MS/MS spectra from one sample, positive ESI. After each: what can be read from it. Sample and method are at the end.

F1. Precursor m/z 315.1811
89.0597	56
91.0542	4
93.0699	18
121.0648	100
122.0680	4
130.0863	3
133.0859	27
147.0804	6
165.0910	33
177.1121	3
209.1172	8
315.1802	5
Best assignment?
The ion is C16H27O6+. May be an in-source fragment. Confidence 1.00. RT 6.7 min.

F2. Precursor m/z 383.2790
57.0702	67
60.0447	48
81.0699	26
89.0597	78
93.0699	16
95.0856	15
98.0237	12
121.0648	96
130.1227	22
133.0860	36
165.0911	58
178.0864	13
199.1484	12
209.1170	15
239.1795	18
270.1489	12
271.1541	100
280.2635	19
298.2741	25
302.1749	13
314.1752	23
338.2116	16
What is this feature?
The ion is C22H39O5+. Confidence 1.00. RT 6.9 min.
Ranked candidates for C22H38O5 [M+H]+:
misoprostol, CCCCC(C)(O)CC=CC1C(O)CC(=O)C1CCCCCCC(=O)OC 0.31
none of these 0.69

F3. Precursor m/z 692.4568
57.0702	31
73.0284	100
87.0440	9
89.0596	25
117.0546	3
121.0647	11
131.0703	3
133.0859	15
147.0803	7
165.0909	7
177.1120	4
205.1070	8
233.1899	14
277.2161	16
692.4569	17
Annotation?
Likely formula C35H62O12 ([M+NH4]+, ion C35H66NO12+). Confidence 0.92. RT 7.1 min.
Ranked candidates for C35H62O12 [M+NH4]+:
CC(C)(C)CC(C)(C)c1ccc(OCCOCCOCCOCCOCCOCCOCCOCCOCCOCCOC=O)cc1 (in silico) 0.15
none of these 0.85

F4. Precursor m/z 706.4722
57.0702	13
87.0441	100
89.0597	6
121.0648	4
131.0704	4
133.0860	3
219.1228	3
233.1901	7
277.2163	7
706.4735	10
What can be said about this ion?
Likely formula C36H64O12 ([M+NH4]+, ion C36H68NO12+). Confidence 0.98. RT 7.2 min.
Ranked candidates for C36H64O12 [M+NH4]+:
CCCCCCCCc1ccc(OCCOCCOCCOCCOCCOCCOCCOCCOCCOCCOC(C)=O)cc1 0.45
CCCCCCCCc1ccc(OCCOCCOCCOCCOCCOCCOCCOCCOCCOCCC(=O)OC)cc1 0.07
none of these 0.48

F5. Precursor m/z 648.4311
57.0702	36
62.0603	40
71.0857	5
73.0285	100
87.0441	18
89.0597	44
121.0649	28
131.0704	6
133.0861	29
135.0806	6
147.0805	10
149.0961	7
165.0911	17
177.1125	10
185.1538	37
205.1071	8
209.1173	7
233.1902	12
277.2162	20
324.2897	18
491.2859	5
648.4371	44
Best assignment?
The ion is C33H62NO11+. Class: Benzene and substituted derivatives. Confidence 0.94. RT 7.3 min.

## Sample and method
Source: Alternaria
Mass spectrometer: Q Exactive
Study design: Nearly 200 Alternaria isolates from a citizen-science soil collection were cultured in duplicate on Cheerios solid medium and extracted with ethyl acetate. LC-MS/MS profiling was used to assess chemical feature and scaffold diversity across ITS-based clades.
Extract: ethyl acetate
Method: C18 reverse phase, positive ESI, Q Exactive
Time: 3 weeks
Material: fungal culture extract
Project: Chemical and Genetic Fungal Diversity
